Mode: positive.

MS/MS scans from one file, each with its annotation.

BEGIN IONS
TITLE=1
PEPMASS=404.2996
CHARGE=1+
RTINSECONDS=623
60.0427 18 C2H6NO+
83.0845 5 C6H11+
88.0393 12 C3H6NO2+
106.0483 100 C3H8NO3+
111.1140 4
119.0840 3
175.1445 3
245.2229 7 C18H29+ loss of C3H13NO6
246.2229 5
260.1516 5
263.2328 6 C18H31O+ loss of C3H11NO5
311.9982 4
340.2892 5
350.2658 4
368.2775 98 C21H38NO4+ loss of 2 H2O
368.7661 5
369.2807 33
370.2782 5
386.2861 56 C21H40NO5+ loss of H2O
387.2888 17
388.2946 3
404.2980 7 C21H42NO6+ (precursor)
END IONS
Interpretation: C21H42NO6+; most likely C21H41NO6 as [M+H]+. No structure assigned. Confidence 0.90.
Chance of each structure for C21H41NO6 [M+H]+: 49% 2-(9,10-dihydroxyoctadecanoylamino)-3-hydroxypropanoic acid, CCCCCCCCC(O)C(O)CCCCCCCC(=O)NC(CO)C(=O)O | 51% not listed

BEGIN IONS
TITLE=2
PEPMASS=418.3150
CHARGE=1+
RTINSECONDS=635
56.0477 6
74.0593 23 C3H8NO+
102.0527 21
120.0630 55
121.0691 8
133.1011 5
147.1094 3
246.2265 4
258.1665 8 C13H24NO4+ loss of C9H20O2
263.2406 4
274.1720 3
281.2486 4
354.2948 3
364.2778 14
382.2935 100 C22H40NO4+ loss of 2 H2O
383.2971 39
384.2507 4
400.3014 56 C22H42NO5+ loss of H2O
401.3090 18
402.3156 3
END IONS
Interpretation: C22H44NO6+; most likely C22H43NO6 as [M+H]+. No structure assigned. Confidence 0.93.
Chance of each structure for C22H43NO6 [M+H]+: 22% 2-(9,10-dihydroxyoctadecanoylamino)-3-hydroxybutanoic acid, CCCCCCCCC(O)C(O)CCCCCCCC(=O)NC(C(=O)O)C(C)O | 78% not listed

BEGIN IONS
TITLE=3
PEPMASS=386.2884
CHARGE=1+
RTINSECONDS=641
74.0612 9
81.0719 4
84.0398 4
97.0994 3
102.0536 16 C4H8NO2+
120.0641 48 C4H10NO3+
350.2588 9
368.2762 100 C21H38NO4+ loss of H2O
369.2823 39
370.2851 3
END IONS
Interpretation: C21H40NO5+; most likely C21H39NO5 as [M+H]+. No structure assigned. Confidence 0.72.

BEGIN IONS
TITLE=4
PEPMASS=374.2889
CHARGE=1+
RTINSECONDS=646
60.0430 18 C2H6NO+
88.0385 5 C3H6NO2+
99.0742 5
106.0481 100 C3H8NO3+
107.0521 4
120.0663 6
338.2669 4 C20H36NO3+ loss of 2 H2O
356.2774 96 C20H38NO4+ loss of H2O
357.2802 40
358.2866 4
END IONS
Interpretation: C20H40NO5+; most likely C20H39NO5 as [M+H]+. No structure assigned. Confidence 0.97.
Chance of each structure for C20H39NO5 [M+H]+: 9% CCCCCCCCCCCCCCC(O)CC(=O)NC(CO)C(=O)O (in silico) | 91% not listed

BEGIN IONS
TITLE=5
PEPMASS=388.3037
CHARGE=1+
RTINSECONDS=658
74.0601 7
102.0543 21 C4H8NO2+
120.0632 94 C4H10NO3+
121.0659 5
251.2341 3
352.2786 8 C21H38NO3+ loss of 2 H2O
353.2808 5
370.2931 100 C21H40NO4+ loss of H2O
371.2974 26
372.2996 6
END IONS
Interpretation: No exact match. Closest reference: Thr-C15:0, CCCCCCCCCCCCCCC(=O)NC(C(=O)O)C(C)O ([M+H]+ 344.2795), shifted by +44.0262 (+C2H4O). Formula C21H41NO5, [M+H]+. Treat the relationship as a lead only.

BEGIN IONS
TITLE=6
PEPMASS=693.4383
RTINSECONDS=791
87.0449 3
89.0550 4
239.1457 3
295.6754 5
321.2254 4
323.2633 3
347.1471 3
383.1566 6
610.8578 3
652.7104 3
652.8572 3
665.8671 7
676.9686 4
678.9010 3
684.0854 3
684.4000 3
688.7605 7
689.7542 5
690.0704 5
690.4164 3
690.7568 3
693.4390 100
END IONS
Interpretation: No confident match or formula.

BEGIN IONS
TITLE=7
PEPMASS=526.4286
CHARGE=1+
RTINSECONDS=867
71.0791 6
85.0992 3
89.0595 9
113.1280 3
115.0528 5 C9H7+
133.0851 35
134.0770 2
273.2718 2
283.1696 5
309.1827 6
327.1940 19
328.1020 6
395.2188 6
421.3461 3 C23H49O6+ loss of C4H11NO2
422.3409 6 C22H48NO6+ loss of C5H12O2
509.4008 72 C27H57O8+ loss of NH3
509.5660 3
510.3976 35 C26H56NO8+ loss of CH4
511.9285 3
513.3108 4
526.4232 100 C27H60NO8+ (precursor)
END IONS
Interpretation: The ion is C27H60NO8+. Likely class: Organooxygen compounds. Confidence 0.92.

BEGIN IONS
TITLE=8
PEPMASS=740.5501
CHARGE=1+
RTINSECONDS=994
89.0585 13 C4H9O2+
133.0836 12 C6H13O3+
177.1098 7 C8H17O4+
309.2775 100 C20H37O2+
310.2800 25
353.3042 4
723.5225 11 C38H75O12+ loss of NH3
724.5254 6
740.5473 28 C38H78NO12+ (precursor)
END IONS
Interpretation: C38H78NO12+; most likely C38H74O12 as [M+NH4]+. No structure assigned. Likely class: Fatty Acyls. Confidence 0.97.
Chance of each structure for C38H74O12 [M+NH4]+: 22% CCCCCCCCC=CCCCCCCCC(=O)OCCOCCOCCOCCOCCOCCOCCOCCOCCOCCO (in silico) | 78% not listed

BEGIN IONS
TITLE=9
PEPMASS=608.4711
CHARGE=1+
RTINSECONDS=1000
89.0587 6
133.0838 8
309.2770 100 C20H37O2+
310.2805 29
311.2853 4
591.4428 4 C32H63O9+ loss of NH3
END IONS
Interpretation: C32H66NO9+; most likely C32H62O9 as [M+NH4]+. No structure assigned. Likely class: Fatty Acyls. Confidence 0.99.
Chance of each structure for C32H62O9 [M+NH4]+: 17% CCCCCCCCC=CCCCCCCCC(=O)OCCOCCOCCOCCOCCOCCOCCO (in silico) | 83% not listed

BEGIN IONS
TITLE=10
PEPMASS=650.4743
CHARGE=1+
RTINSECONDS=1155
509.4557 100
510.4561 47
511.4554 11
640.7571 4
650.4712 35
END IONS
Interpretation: Level 3: PE 29:0 | C34H68NO8P | [M+H]+.

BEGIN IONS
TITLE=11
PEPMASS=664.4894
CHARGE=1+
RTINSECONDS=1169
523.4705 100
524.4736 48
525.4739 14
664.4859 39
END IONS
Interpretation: PE 30:0, C35H70NO8P, [M+H]+; phosphatidylethanolamine by its class-specific fragments.

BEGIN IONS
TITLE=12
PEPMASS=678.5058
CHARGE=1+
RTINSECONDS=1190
537.4852 100 C34H65O4+ loss of C2H8NO4P
538.4890 55
539.4884 10
678.5049 33 C36H73NO8P+ (precursor)
END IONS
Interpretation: [M+H]+ of PE 31:0, C36H72NO8P (rule-based lipid annotation).

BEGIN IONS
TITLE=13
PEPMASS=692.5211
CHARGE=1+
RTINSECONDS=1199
551.5004 100 C35H67O4+ loss of C2H8NO4P
552.5027 54
553.5074 9
692.5195 41 C37H75NO8P+ (precursor)
END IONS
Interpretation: phosphatidylethanolamine; PE 32:0; C37H74NO8P; [M+H]+.
